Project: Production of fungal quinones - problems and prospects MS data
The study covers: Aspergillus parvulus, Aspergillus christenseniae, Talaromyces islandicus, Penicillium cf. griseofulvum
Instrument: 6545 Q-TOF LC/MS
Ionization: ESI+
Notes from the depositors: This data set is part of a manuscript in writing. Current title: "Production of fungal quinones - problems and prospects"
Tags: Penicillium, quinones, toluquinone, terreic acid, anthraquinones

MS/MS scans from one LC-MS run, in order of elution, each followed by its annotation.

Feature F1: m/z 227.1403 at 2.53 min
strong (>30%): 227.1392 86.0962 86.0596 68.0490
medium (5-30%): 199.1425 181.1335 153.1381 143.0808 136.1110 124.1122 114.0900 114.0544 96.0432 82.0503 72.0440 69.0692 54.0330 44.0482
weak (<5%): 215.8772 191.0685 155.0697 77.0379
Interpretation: Level 3: C11H18N2O3 | [M+H]+ | cyclo(L-Leu-L-4-Hyp) or isomer | N1C(=O)C2CC(O)CN2C(=O)C1CC(C)C.
Fragment ions: 227.1392 precursor; 199.1425 C10H19N2O2+ loss of CO; 181.1335 C10H17N2O+ loss of CH2O2; 153.1381 C9H17N2+ loss of C2H2O3; 143.0808 C6H11N2O2+ loss of C5H8O; 136.1110 C9H14N+ loss of C2H5NO3; 124.1122 C8H14N+; 114.0900 C6H12NO+; 114.0544 C5H8NO2+; 96.0432 C5H6NO+; 86.0962 C5H12N+; 86.0596 C4H8NO+; 72.0440 C3H6NO+; 69.0692 C5H9+; 68.0490 C4H6N+

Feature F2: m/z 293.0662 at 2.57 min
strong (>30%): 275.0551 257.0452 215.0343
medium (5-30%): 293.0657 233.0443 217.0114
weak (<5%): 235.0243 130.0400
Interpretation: Likely formula C14H12O7 ([M+H]+, ion C14H13O7+). (p = 0.99).
Candidates for C14H12O7 [M+H]+, with the chance of each: 17% CC(=O)CC(O)c1coc2cc(O)cc(C(=O)O)c2c1=O; 83% none of these
Fragment ions: 293.0657 precursor; 275.0551 C14H11O6+ loss of H2O; 257.0452 C14H9O5+ loss of 2 H2O; 235.0243 C11H7O6+ loss of C3H6O; 233.0443 C12H9O5+ loss of C2H4O2; 215.0343 C12H7O4+ loss of C2H6O3

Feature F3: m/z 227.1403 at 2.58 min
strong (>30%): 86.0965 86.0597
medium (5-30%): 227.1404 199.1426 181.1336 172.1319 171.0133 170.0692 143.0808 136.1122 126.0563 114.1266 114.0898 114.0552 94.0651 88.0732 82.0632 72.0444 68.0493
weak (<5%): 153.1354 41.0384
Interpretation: Tentative: cyclo(L-Leu-L-4-Hyp) (C11H18N2O3, [M+H]+), CC(C)CC1NC(=O)C2CC(O)CN2C1=O, or a close isomer.
Fragment ions: 227.1404 precursor; 199.1426 C10H19N2O2+ loss of CO; 181.1336 C10H17N2O+ loss of CH2O2; 143.0808 C6H11N2O2+ loss of C5H8O; 136.1122 C9H14N+ loss of C2H5NO3; 114.0552 C5H8NO2+; 86.0965 C5H12N+; 86.0597 C4H8NO+; 72.0444 C3H6NO+; 68.0493 C4H6N+

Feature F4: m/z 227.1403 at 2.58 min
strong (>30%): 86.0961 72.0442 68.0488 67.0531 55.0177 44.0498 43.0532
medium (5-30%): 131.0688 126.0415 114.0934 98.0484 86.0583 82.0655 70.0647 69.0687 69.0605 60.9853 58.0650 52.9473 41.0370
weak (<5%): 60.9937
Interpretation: Likely formula C11H18N2O3 ([M+H]+, ion C11H19N2O3+). (p = 0.91).
Candidates for C11H18N2O3 [M+H]+, with the chance of each: 35% cyclo(L-Leu-L-4-Hyp), CC(C)CC1NC(=O)C2CC(O)CN2C1=O; 6% CC(C)CC1NC(=O)C2C(O)CCN2C1=O; 6% CC(C)CC1N=C(O)C2CCC(O)N2C1=O; 53% none of these
Fragment ions: 131.0688 C6H11O3+ loss of C5H8N2; 126.0415 C5H6N2O2+•; 86.0961 C5H12N+; 82.0655 C5H8N+; 72.0442 C3H6NO+; 69.0687 C5H9+; 68.0488 C4H6N+; 67.0531 C5H7+; 58.0650 C3H8N+; 55.0177 C3H3O+; 44.0498 C2H6N+; 43.0532 C3H7+

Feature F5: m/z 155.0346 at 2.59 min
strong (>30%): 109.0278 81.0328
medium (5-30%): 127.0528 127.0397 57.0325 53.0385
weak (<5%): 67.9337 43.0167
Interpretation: Likely formula C7H6O4 ([M+H]+, ion C7H7O4+). Likely class: Organooxygen compounds. (p = 0.95).
Candidates for C7H6O4 [M+H]+, with the chance of each: 30% Terreic acid, CC1=C(O)C(=O)C2OC2C1=O; 7% 2,5,6-trihydroxycyclohepta-2,4,6-trien-1-one, O=c1cc(O)c(O)ccc1O; 4% patulin, O=C1C=C2C(=CCOC2O)O1; 4% 3,5-dihydroxy-2-methylcyclohexa-2,5-diene-1,4-dione, CC1=C(O)C(=O)C(O)=CC1=O; 3% O=C1C=C(CO)C(=O)C2OC12; 52% none of these
Fragment ions: 109.0278 C6H5O2+ loss of CH2O2; 81.0328 C5H5O+ loss of C2H2O3; 57.0325 C3H5O+ loss of C4H2O3; 53.0385 C4H5+; 43.0167 C2H3O+

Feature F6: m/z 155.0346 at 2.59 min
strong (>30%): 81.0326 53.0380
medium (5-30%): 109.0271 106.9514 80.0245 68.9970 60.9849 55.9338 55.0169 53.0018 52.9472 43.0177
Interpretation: Likely formula C7H6O4 ([M+H]+, ion C7H7O4+). (p = 0.96).
Candidates for C7H6O4 [M+H]+, with the chance of each: 12% 2,5-dihydroxybenzoic acid, O=C(O)c1cc(O)ccc1O; 12% 2,3-Dihydroxybenzoic acid, O=C(O)c1cccc(O)c1O; 8% 2,4-Dihydroxybenzoic acid, O=C(O)c1ccc(O)cc1O; 7% 6-methyl-2-oxopyran-3-carboxylic acid, Cc1ccc(C(=O)O)c(=O)o1; 4% 2,5,6-trihydroxycyclohepta-2,4,6-trien-1-one, O=c1cc(O)c(O)ccc1O; 57% none of these
Fragment ions: 109.0271 C6H5O2+ loss of CH2O2; 81.0326 C5H5O+ loss of C2H2O3; 80.0245 C5H4O+•; 68.9970 C3HO2+ loss of C4H6O2; 55.0169 C3H3O+; 53.0380 C4H5+; 53.0018 C3HO+; 43.0177 C2H3O+

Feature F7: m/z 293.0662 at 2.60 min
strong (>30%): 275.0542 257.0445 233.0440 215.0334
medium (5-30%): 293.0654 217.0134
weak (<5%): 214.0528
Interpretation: Likely formula C14H12O7 ([M+H]+, ion C14H13O7+). (p = 0.98).
Candidates for C14H12O7 [M+H]+, with the chance of each: 17% CC(=O)CC(O)c1coc2cc(O)cc(C(=O)O)c2c1=O; 83% none of these
Fragment ions: 293.0654 precursor; 275.0542 C14H11O6+ loss of H2O; 257.0445 C14H9O5+ loss of 2 H2O; 233.0440 C12H9O5+ loss of C2H4O2; 215.0334 C12H7O4+ loss of C2H6O3

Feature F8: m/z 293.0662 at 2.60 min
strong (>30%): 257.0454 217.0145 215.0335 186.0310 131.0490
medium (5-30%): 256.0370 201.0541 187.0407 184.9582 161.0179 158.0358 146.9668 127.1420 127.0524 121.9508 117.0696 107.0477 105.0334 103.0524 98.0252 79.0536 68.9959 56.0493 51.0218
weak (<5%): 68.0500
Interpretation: Likely formula C14H12O7 ([M+H]+, ion C14H13O7+). (p = 0.90).
Candidates for C14H12O7 [M+H]+, with the chance of each: 23% CC(=O)CC(O)c1coc2cc(O)cc(C(=O)O)c2c1=O; 3% 3,4,5-triacetylphthalic acid, CC(=O)c1cc(C(=O)O)c(C(=O)O)c(C(C)=O)c1C(C)=O; 74% none of these
Fragment ions: 256.0370 C14H8O5+•; 215.0335 C12H7O4+ loss of C2H6O3; 201.0541 C12H9O3+ loss of C2H4O4; 186.0310 C11H6O3+•; 158.0358 C10H6O2+•; 131.0490 C9H7O+; 117.0696 C9H9+; 107.0477 C7H7O+; 105.0334 C7H5O+; 79.0536 C6H7+; 68.9959 C3HO2+; 51.0218 C4H3+

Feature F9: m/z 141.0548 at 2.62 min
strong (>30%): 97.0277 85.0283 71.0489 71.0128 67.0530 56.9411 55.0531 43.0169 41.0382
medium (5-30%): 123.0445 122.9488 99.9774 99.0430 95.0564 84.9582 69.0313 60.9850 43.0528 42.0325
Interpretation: Likely formula C7H8O3 ([M+H]+, ion C7H9O3+). (p = 0.89).
Candidates for C7H8O3 [M+H]+, with the chance of each: 36% Ethyl maltol, CCc1occc(=O)c1O; 4% 1,7-dioxaspiro[4.4]non-2-en-4-one, O=C1C=COC12CCOC2; 60% none of these
Fragment ions: 123.0445 C7H7O2+ loss of H2O; 99.0430 C5H7O2+ loss of C2H2O; 97.0277 C5H5O2+ loss of C2H4O; 85.0283 C4H5O2+ loss of C3H4O; 71.0489 C4H7O+ loss of C3H2O2; 71.0128 C3H3O2+ loss of C4H6O; 67.0530 C5H7+ loss of C2H2O3; 55.0531 C4H7+ loss of C3H2O3; 43.0169 C2H3O+ loss of C5H6O2; 41.0382 C3H5+

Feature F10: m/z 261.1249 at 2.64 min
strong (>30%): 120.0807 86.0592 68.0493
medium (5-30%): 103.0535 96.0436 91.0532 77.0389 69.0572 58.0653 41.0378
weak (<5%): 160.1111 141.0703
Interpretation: Likely formula C14H16N2O3 ([M+H]+, ion C14H17N2O3+). Likely class: Carboxylic acids and derivatives. (p = 0.97).
Candidates for C14H16N2O3 [M+H]+, with the chance of each: 44% cyclo(Phe-4-Hyp), O=C1C(Cc2ccccc2)N=C(O)C2CC(O)CN12; 21% cyclo(-L-Phe-D-6-Hyp), O=C1C(Cc2ccccc2)N=C(O)C2(O)CCCN12; 7% O=C1NC(Cc2ccccc2)C(=O)N2CCC(O)C12; 6% 3S-hydroxylcyclo(S-Pro-S-Phe), O=C1NC(Cc2ccccc2)C(=O)N2C(O)CCC12; 22% none of these
Fragment ions: 160.1111 C11H14N+; 141.0703 C11H9+; 120.0807 C8H10N+; 103.0535 C8H7+; 96.0436 C5H6NO+; 91.0532 C7H7+; 86.0592 C4H8NO+; 77.0389 C6H5+; 68.0493 C4H6N+; 58.0653 C3H8N+; 41.0378 C3H5+

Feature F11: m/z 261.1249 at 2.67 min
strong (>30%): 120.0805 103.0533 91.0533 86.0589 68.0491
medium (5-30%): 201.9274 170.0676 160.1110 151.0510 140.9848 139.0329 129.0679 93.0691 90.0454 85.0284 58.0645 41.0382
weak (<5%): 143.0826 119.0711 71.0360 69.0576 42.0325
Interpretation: Likely formula C14H16N2O3 ([M+H]+, ion C14H17N2O3+). Likely class: Carboxylic acids and derivatives. (p = 0.95).
Candidates for C14H16N2O3 [M+H]+, with the chance of each: 43% cyclo(Phe-4-Hyp), O=C1C(Cc2ccccc2)N=C(O)C2CC(O)CN12; 21% cyclo(-L-Phe-D-6-Hyp), O=C1C(Cc2ccccc2)N=C(O)C2(O)CCCN12; 7% O=C1NC(Cc2ccccc2)C(=O)N2CCC(O)C12; 6% 3S-hydroxylcyclo(S-Pro-S-Phe), O=C1NC(Cc2ccccc2)C(=O)N2C(O)CCC12; 23% none of these
Fragment ions: 160.1110 C11H14N+; 120.0805 C8H10N+; 103.0533 C8H7+; 93.0691 C7H9+; 91.0533 C7H7+; 86.0589 C4H8NO+; 85.0284 C4H5O2+; 68.0491 C4H6N+; 58.0645 C3H8N+; 41.0382 C3H5+

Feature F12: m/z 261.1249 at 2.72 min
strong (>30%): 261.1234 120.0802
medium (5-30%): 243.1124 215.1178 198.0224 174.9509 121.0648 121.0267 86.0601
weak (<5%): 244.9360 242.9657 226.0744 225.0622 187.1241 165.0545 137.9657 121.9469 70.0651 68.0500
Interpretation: Likely formula C14H16N2O3 ([M+H]+, ion C14H17N2O3+). (p = 0.91).
Candidates for C14H16N2O3 [M+H]+, with the chance of each: 13% cyclo(-L-Phe-D-6-Hyp), O=C1C(Cc2ccccc2)N=C(O)C2(O)CCCN12; 87% none of these
Fragment ions: 261.1234 precursor; 243.1124 C14H15N2O2+ loss of H2O; 215.1178 C13H15N2O+ loss of CH2O2; 165.0545 C9H9O3+ loss of C5H8N2; 121.0648 C8H9O+; 120.0802 C8H10N+; 86.0601 C4H8NO+; 70.0651 C4H8N+; 68.0500 C4H6N+

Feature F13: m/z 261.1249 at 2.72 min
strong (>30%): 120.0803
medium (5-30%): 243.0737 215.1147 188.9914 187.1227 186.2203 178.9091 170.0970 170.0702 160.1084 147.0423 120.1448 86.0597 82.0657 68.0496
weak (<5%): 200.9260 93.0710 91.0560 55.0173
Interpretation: Likely formula C14H16N2O3 ([M+H]+, ion C14H17N2O3+). Likely class: Carboxylic acids and derivatives. (p = 0.93).
Fragment ions: 187.1227 C12H15N2+ loss of C2H2O3; 120.0803 C8H10N+; 86.0597 C4H8NO+; 82.0657 C5H8N+; 68.0496 C4H6N+; 55.0173 C3H3O+

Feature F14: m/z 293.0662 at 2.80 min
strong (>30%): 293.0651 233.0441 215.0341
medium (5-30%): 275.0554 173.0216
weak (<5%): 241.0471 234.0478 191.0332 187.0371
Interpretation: Likely formula C14H12O7 ([M+H]+, ion C14H13O7+). (p = 0.87).
Candidates for C14H12O7 [M+H]+, with the chance of each: 8% CC(=O)CC(O)c1coc2cc(O)cc(C(=O)O)c2c1=O; 3% CC1(O)Cc2oc3cc(O)cc(C(=O)O)c3c(=O)c2CO1 (in silico); 89% none of these
Fragment ions: 293.0651 precursor; 275.0554 C14H11O6+ loss of H2O; 233.0441 C12H9O5+ loss of C2H4O2; 215.0341 C12H7O4+ loss of C2H6O3; 191.0332 C10H7O4+; 187.0371 C11H7O3+

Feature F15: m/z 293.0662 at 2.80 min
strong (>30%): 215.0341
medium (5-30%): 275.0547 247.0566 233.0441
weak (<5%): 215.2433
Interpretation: Likely formula C14H12O7 ([M+H]+, ion C14H13O7+). (p = 0.87).
Candidates for C14H12O7 [M+H]+, with the chance of each: 8% CC(=O)CC(O)c1coc2cc(O)cc(C(=O)O)c2c1=O; 3% CC1(O)Cc2oc3cc(O)cc(C(=O)O)c3c(=O)c2CO1 (in silico); 89% none of these
Fragment ions: 275.0547 C14H11O6+ loss of H2O; 233.0441 C12H9O5+ loss of C2H4O2; 215.0341 C12H7O4+ loss of C2H6O3

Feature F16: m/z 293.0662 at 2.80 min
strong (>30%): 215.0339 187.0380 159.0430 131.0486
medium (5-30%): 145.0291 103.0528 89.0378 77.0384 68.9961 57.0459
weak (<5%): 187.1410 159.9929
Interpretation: Tentative composition C14H13O7+. (p = 0.85).
Fragment ions: 215.0339 C12H7O4+ loss of C2H6O3; 187.0380 C11H7O3+; 159.0430 C10H7O2+; 131.0486 C9H7O+; 103.0528 C8H7+; 89.0378 C7H5+; 77.0384 C6H5+; 68.9961 C3HO2+

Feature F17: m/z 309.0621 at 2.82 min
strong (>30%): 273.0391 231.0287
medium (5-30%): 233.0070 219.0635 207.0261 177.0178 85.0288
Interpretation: Likely formula C14H12O8 ([M+H]+, ion C14H13O8+). (p = 0.97).
Fragment ions: 273.0391 C14H9O6+ loss of 2 H2O; 231.0287 C12H7O5+ loss of C2H6O3; 219.0635 C12H11O4+ loss of C2H2O4; 177.0178 C9H5O4+; 85.0288 C4H5O2+

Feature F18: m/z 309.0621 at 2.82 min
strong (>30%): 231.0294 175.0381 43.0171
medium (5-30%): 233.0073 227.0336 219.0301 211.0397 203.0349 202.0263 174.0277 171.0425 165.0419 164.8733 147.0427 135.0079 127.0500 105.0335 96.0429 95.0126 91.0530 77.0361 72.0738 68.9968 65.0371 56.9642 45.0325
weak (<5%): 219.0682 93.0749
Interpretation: Likely formula C14H12O8 ([M+H]+, ion C14H13O8+). (p = 0.94).
Candidates for C14H12O8 [M+H]+, with the chance of each: 35% CC(=O)CC(O)c1coc2cc(O)c(O)c(C(=O)O)c2c1=O; 65% none of these
Fragment ions: 231.0294 C12H7O5+ loss of C2H6O3; 227.0336 C13H7O4+ loss of CH6O4; 202.0263 C11H6O4+•; 175.0381 C10H7O3+; 171.0425 C11H7O2+; 147.0427 C9H7O2+; 105.0335 C7H5O+; 95.0126 C5H3O2+; 91.0530 C7H7+; 68.9968 C3HO2+; 45.0325 C2H5O+; 43.0171 C2H3O+
